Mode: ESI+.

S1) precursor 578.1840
strong (>30%): 149.0230 [C8H5O3+] 293.1013 [C15H17O6+] 337.1277 [C17H21O7+] 383.1115 [C21H19O7+] 401.1221 [C21H21O8+]
medium (5-30%): 69.0696 [C5H9+] 193.0489 [C10H9O4+] 207.0283 [C10H7O5+] 217.0854 [C13H13O3+] 235.0959 [C13H15O4+] 269.0650 [C12H13O7+] 427.1378 [C23H23O8+] 485.1435 [C25H25O10+ (C2H7NO3 lost)]
weak (<5%): 441.1173 505.3339
ID: The ion is C27H32NO13+. Confidence 0.99. Eluted at 890 s.

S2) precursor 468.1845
strong (>30%): 149.0231 [C8H5O3+] 185.0805 [C9H13O4+] 235.0961 [C13H15O4+] 351.1068 [C17H19O8+]
medium (5-30%): 69.0696 [C5H9+] 167.0335 [C8H7O4+] 193.0490 [C10H9O4+] 249.0752 [C13H13O5+] 267.0858 [C13H15O6+] 335.1485 [C18H23O6+] 393.1176 [C19H21O9+ (C3H9NO lost)] 405.1540 [C21H25O8+ (CH5NO2 lost)]
weak (<5%): 99.0072 203.0697
ID: C22H30NO10+; most likely C22H26O10 as [M+NH4]+. No structure assigned. Confidence 0.93. Eluted at 894 s.

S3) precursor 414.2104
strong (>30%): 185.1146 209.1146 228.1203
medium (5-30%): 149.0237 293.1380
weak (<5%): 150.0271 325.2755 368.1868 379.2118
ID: Unknown. Eluted at 897 s.

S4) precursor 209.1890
strong (>30%): 209.1896 [C14H25O+ precursor]
medium (5-30%): 125.0959 [C8H13O+ (C6H12 lost)] 135.1166 [C10H15+ (C4H10O lost)] 153.1272 [C10H17O+ (C4H8 lost)]
weak (<5%): 57.0696 [C4H9+] 83.0487 [C5H7O+] 83.0852 [C6H11+] 85.0646 [C5H9O+] 85.1009 [C6H13+] 95.0852 [C7H11+] 97.0643 [C6H9O+] 97.1007 [C7H13+] 107.0853 [C8H11+] 109.1009 [C8H13+] 111.0801 [C7H11O+ (C7H14 lost)] 121.0644 121.1009 [C9H13+ (C5H12O lost)] 123.1166 [C9H15+ (C5H10O lost)] 139.1115 [C9H15O+ (C5H10 lost)] 149.1325 [C11H17+ (C3H8O lost)] 151.1481 [C11H19+ (C3H6O lost)] 167.1428 [C11H19O+ (C3H6 lost)] 191.1792 [C14H23+ (H2O lost)]
ID: The ion is C14H25O+. Confidence 1.00. Eluted at 899 s.
Candidates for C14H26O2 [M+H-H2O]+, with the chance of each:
  2,4,7,9-Tetramethyl-5-decyne-4,7-diol, CC(C)CC(C)(O)C#CC(C)(O)CC(C)C, p=30%
  other, p=70%

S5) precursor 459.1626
strong (>30%): 149.0228 [C8H5O3+] 207.0642 [C11H11O4+] 235.0957 [C13H15O4+]
medium (5-30%): 69.0694 [C5H9+] 89.0592 [C4H9O2+] 133.0861 [C6H13O3+] 167.0333 [C8H7O4+] 189.0538 [C11H9O3+] 217.0857 [C13H13O3+] 293.1370 [C16H21O5+] 355.0809 [C19H15O7+] 373.0898 [C19H17O8+ (C5H10O lost)] 383.1110 [C21H19O7+ (C3H8O2 lost)] 401.1219 [C21H21O8+ (C3H6O lost)] 441.1516
weak (<5%): 186.8311 275.1270 [C16H19O4+] 336.0897 395.2579 423.1176
ID: C24H27O9+; most likely C24H26O9 as [M+H]+. No structure assigned. Confidence 0.86. Eluted at 902 s.

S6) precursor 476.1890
strong (>30%): 149.0233 [C8H5O3+] 207.0650 [C11H11O4+] 235.0960 [C13H15O4+] 293.1377 [C16H21O5+] 441.1517
medium (5-30%): 68.9612 69.0694 [C5H9+] 89.0594 [C4H9O2+] 217.0853 [C13H13O3+] 269.7487 275.1271 [C16H19O4+] 317.3712 373.0904 [C19H17O8+] 383.1107 [C21H19O7+ (C3H11NO2 lost)] 401.1224 [C21H21O8+ (C3H9NO lost)] 427.0653 458.3255
weak (<5%): 58.9174 94.0507 113.8681 116.9196 161.1517 178.2158 420.7081
ID: C24H30NO9+; most likely C24H26O9 as [M+NH4]+. No structure assigned. Confidence 0.99. Eluted at 903 s.

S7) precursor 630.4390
strong (>30%): 131.0699 [C6H11O3+]
medium (5-30%): 59.0488 [C3H7O+] 103.0749 [C5H11O2+] 117.0906 [C6H13O2+]
weak (<5%): 175.1324 [C9H19O3+] 189.1116 323.1142
ID: C30H64NO12+; most likely C30H60O12 as [M+NH4]+. No structure assigned. Confidence 0.95. Eluted at 906 s.
Candidates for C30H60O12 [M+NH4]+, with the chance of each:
  CC(O)COC(C)COC(C)COC(C)COC(C)COC(C)COC(C)COC(C)COC(C)COC(C)C(=O)O (in silico), p=11%
  CC(O)COC(C)COC(C)COC(C)COC(C)COC(C)COC(C)COC(C)COC(C)COCCC(=O)O, p=4%
  other, p=85%

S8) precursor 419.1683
strong (>30%): 69.0696 [C5H9+] 149.0231 [C8H5O3+] 217.0855 [C13H13O3+] 235.0961 [C13H15O4+] 419.1688 [C22H27O8+ precursor]
medium (5-30%): 99.0073 [C4H3O3+] 167.0336 [C8H7O4+] 185.0805 [C9H13O4+] 351.1069 [C17H19O8+ (C5H8 lost)]
weak (<5%): 303.1582
ID: Best ion formula, uncertain: C22H27O8+. Confidence 0.66. Eluted at 910 s.

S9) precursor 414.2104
strong (>30%): 73.0645 [C4H9O+] 145.0857 [C7H13O3+] 293.1378 [C16H21O5+]
medium (5-30%): 87.0437 [C4H7O2+] 167.0339 [C8H7O4+] 253.1064 [C13H17O5+]
weak (<5%): 85.0645 149.0229 [C8H5O3+] 189.0560 207.0654 221.0811 [C12H13O4+] 235.0965 311.1110
ID: C20H32NO8+; most likely C20H28O8 as [M+NH4]+. No structure assigned. Class: Benzene and substituted derivatives. Confidence 0.90. Eluted at 914 s.

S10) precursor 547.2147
strong (>30%): 149.0229 [C8H5O3+] 207.0646 [C11H11O4+] 323.1480 [C17H23O6+]
medium (5-30%): 189.0541 [C11H9O3+] 247.0958 [C14H15O4+] 355.0803 [C19H15O7+] 471.1634 [C25H27O9+ (C3H8O2 lost)]
weak (<5%): 59.0488 265.1065 373.0903 413.1217 547.2200 [C28H35O11+ precursor]
ID: Best ion formula, uncertain: C28H35O11+. Confidence 0.58. Eluted at 919 s.

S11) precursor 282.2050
strong (>30%): 250.1798 [C15H24NO2+ (CH4O lost)]
medium (5-30%): 96.0805 [C6H10N+] 137.0959 [C9H13O+] 282.2063 [C16H28NO3+ precursor]
weak (<5%): 114.0911 126.0912
ID: The ion is C16H28NO3+. Confidence 0.99. Eluted at 920 s.

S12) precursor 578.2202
strong (>30%): 149.0230 [C8H5O3+] 207.0647 [C11H11O4+] 337.1281 [C17H21O7+] 355.0804 [C19H15O7+]
medium (5-30%): 189.0547 [C11H9O3+] 193.0495 [C10H9O4+] 217.0853 [C13H13O3+] 221.0447 [C11H9O5+] 235.0958 [C13H15O4+] 265.0700 [C13H13O6+] 269.0654 [C12H13O7+] 279.0849 [C14H15O6+] 293.1366 [C16H21O5+] 307.1146 323.1472 [C17H23O6+] 383.1104 [C21H19O7+] 401.1218 [C21H21O8+] 427.1386 [C23H23O8+] 471.1666 543.1837 [C28H31O11+ (H2O + NH3 lost)]
weak (<5%): 117.0236 117.0552 135.0807 247.0936 265.1068 [C14H17O5+] 315.7175 373.0924 385.0902 [C20H17O8+] 390.3746 413.1238 423.2173 441.1542 [C24H25O8+] 481.3732 499.1571 545.3268 561.9888
ID: C28H36NO12+; most likely C28H32O12 as [M+NH4]+. No structure assigned. Confidence 0.93. Eluted at 932 s.

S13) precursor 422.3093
strong (>30%): 57.0332 [C3H5O+] 99.0800 [C6H11O+] 115.0750 [C6H11O2+] 157.1219 [C9H17O2+]
medium (5-30%): 59.0488 [C3H7O+] 81.0694 [C6H9+] 97.0644 [C6H9O+] 101.0957 [C6H13O+] 193.0493
weak (<5%): 69.0695 [C5H9+] 87.0439 87.0802 117.0908 149.0231 159.1380 173.1167 194.0525 215.1641 218.0896 362.1506
ID: C21H44NO7+; most likely C21H40O7 as [M+NH4]+. No structure assigned. Confidence 0.92. Eluted at 941 s.

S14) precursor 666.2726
strong (>30%): 149.0231 [C8H5O3+] 207.0647 [C11H11O4+] 309.0965 [C15H17O7+] 323.1471 [C17H23O6+] 355.0809 [C19H15O7+]
medium (5-30%): 117.0540 [C5H9O3+] 163.0386 [C9H7O3+] 189.0543 [C11H9O3+] 193.0481 [C10H9O4+] 247.0955 [C14H15O4+] 265.1068 [C14H17O5+] 269.0654 [C12H13O7+] 283.0799 [C13H15O7+] 295.1161 [C15H19O6+] 323.1115 [C16H19O7+] 385.0912 [C20H17O8+] 443.1340 457.1460 471.1615 501.1437
weak (<5%): 59.0491 117.0896 120.9977 177.1114 224.9397 235.9691 314.1333 341.9528 369.0947 413.1198 531.4147 573.1981 594.2514 599.9751 600.8846 655.1450
ID: C32H44NO14+; most likely C32H40O14 as [M+NH4]+. No structure assigned. Confidence 0.93. Eluted at 945 s.

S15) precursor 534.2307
strong (>30%): 441.1536 [C24H25O8+ (C3H11NO2 lost)]
medium (5-30%): 149.0230 [C8H5O3+] 189.0545 [C11H9O3+] 207.0649 [C11H11O4+] 217.0859 [C13H13O3+] 235.0962 [C13H15O4+] 293.1380 [C16H21O5+] 373.0929 383.1118 401.1216 [C21H21O8+]
weak (<5%): 69.0700 275.1290 351.1814 385.1294 499.1958
ID: C27H36NO10+; most likely C27H32O10 as [M+NH4]+. No structure assigned. Confidence 0.99. Eluted at 950 s.

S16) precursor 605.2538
strong (>30%): 489.1724 [C23H30NaO10+] 605.2565 [C29H42NaO12+ precursor]
medium (5-30%): 255.0835 [C10H16NaO6+] 323.1461 [C15H24NaO6+] 351.1790 [C19H27O6+] 373.0880 [C17H18NaO8+] 391.1719 [C19H28NaO7+] 403.1721 [C20H28NaO7+]
weak (<5%): 149.0229 [C8H5O3+] 157.0816 193.0488 [C10H9O4+] 207.0263 207.0648 [C11H11O4+] 217.0835 225.0734 [C9H14NaO5+] 235.0930 257.0774 265.0702 [C13H13O6+] 283.0782 305.0987 351.1431 353.1565 355.0823 373.1603 519.1815
ID: C29H42NaO12+; most likely C29H42O12 as [M+Na]+. No structure assigned. Confidence 0.92. Eluted at 953 s.

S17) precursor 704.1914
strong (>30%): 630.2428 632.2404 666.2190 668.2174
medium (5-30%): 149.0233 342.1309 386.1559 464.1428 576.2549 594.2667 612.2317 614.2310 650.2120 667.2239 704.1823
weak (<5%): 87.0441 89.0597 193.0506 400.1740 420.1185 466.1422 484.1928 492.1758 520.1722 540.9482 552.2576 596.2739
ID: No confident match or formula. Eluted at 957 s.

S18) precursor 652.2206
strong (>30%): 117.0543 [C5H9O3+] 163.0387 [C9H7O3+] 309.0964 [C15H17O7+]
medium (5-30%): 59.0489 [C3H7O+] 283.0807 [C13H15O7+] 417.1171 [C21H21O9+] 443.1325 [C23H23O9+] 501.1382 [C25H25O11+] 545.1638 [C27H29O12+]
weak (<5%): 193.0495 207.0646 [C11H11O4+] 355.0806 369.0954
ID: C30H38NO15+; most likely C30H34O15 as [M+NH4]+. No structure assigned. Confidence 0.99. Eluted at 960 s.

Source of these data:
Source given for the study: environmental samples
MS platform: LTQ Orbitrap Elite
Sample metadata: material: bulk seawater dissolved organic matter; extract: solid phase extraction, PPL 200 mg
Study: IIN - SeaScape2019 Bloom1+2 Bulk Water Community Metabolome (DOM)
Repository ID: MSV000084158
